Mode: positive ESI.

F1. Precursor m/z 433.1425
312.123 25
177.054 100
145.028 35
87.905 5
Likely formula C21H24N2O6S ([M+H]+, ion C21H25N2O6S+). (p = 0.97). Retention 1.3 min.
Fragment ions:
  145.028: C9H5O2+
  177.054: C10H9O3+
  312.123: C18H18NO4+ loss of C3H7NO2S
Ranked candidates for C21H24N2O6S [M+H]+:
  COc1cc(C=CC(=O)NCC(SCC(N)C(=O)O)c2ccc(O)cc2)ccc1O (in silico): 12%
  other: 88%

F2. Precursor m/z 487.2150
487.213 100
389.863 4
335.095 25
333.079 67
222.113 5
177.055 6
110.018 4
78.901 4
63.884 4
Likely formula C21H36O11 ([M+Na]+, ion C21H36NaO11+). Likely class: Fatty Acyls. (p = 0.93). Retention 1.3 min.
Fragment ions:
  177.055: C10H9O3+
  333.079: C11H18NaO10+ loss of C10H18O
  335.095: C11H20NaO10+ loss of C10H16O
  487.213: C21H36NaO11+ precursor

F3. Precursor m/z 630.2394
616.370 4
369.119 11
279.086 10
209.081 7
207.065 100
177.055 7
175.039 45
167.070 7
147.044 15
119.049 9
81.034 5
Likely formula C28H36O15 ([M+NH4]+, ion C28H40NO15+). (p = 0.98). Retention 1.4 min.
Fragment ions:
  81.034: C5H5O+
  119.049: C8H7O+
  147.044: C9H7O2+
  167.070: C9H11O3+
  175.039: C10H7O3+
  177.055: C10H9O3+
  207.065: C11H11O4+
  209.081: C11H13O4+
  279.086: C14H15O6+
  369.119: C17H21O9+
Ranked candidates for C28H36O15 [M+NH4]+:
  COc1cc(C=CC(=O)OCC2OC(OC3OC=CC4(O)C(O)CC(C)(OC(C)=O)C34)C(O)C(O)C2O)cc(OC)c1O: 10%
  other: 90%

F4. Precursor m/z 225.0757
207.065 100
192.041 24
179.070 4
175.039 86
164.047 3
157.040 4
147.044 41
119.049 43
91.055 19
Sinapic acid, C11H12O5, [M+H]+, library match (level 2). SMILES COc1cc(C=CC(=O)O)cc(OC)c1O. (Phenylpropanoids and polyketides > Cinnamic acids and derivatives). Retention 1.5 min.
Fragment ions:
  91.055: C7H7+ benzyl/tropylium
  119.049: C8H7O+ loss of C3H6O4
  147.044: C9H7O2+ coumaroyl acylium
  175.039: C10H7O3+ loss of CH6O2
  179.070: C10H11O3+ loss of CH2O2
  192.041: C10H8O4+•
  207.065: C11H11O4+ loss of H2O

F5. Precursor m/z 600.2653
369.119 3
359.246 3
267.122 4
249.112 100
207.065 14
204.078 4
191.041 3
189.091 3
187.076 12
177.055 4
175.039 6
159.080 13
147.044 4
Level 3: C28H38O13 | [M+NH4]+ | Lyoniresinol 9'-glucoside or isomer | COc1cc(C2c3c(cc(OC)c(O)c3OC)CC(CO)C2COC2OC(CO)C(O)C(O)C2O)cc(OC)c1O The isomer COc1cc(C2c3cc(OC)c(OC4OC(CO)C(O)C(O)C4O)c(OC)c3CC(CO)C2CO)cc(OC)c1O fits about as well. Belongs to Lignans, neolignans and related compounds / Lignan glycosides. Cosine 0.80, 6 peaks. Retention 1.5 min.
Fragment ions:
  159.080: C11H11O+
  187.076: C12H11O2+
  189.091: C12H13O2+
  249.112: C14H17O4+
  267.122: C14H19O5+

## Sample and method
Source: Solanum tuberosum
Acquired on: Orbitrap
Extract: methanol with 1% acetic acid
Material: tuber skin (periderm)
Tags: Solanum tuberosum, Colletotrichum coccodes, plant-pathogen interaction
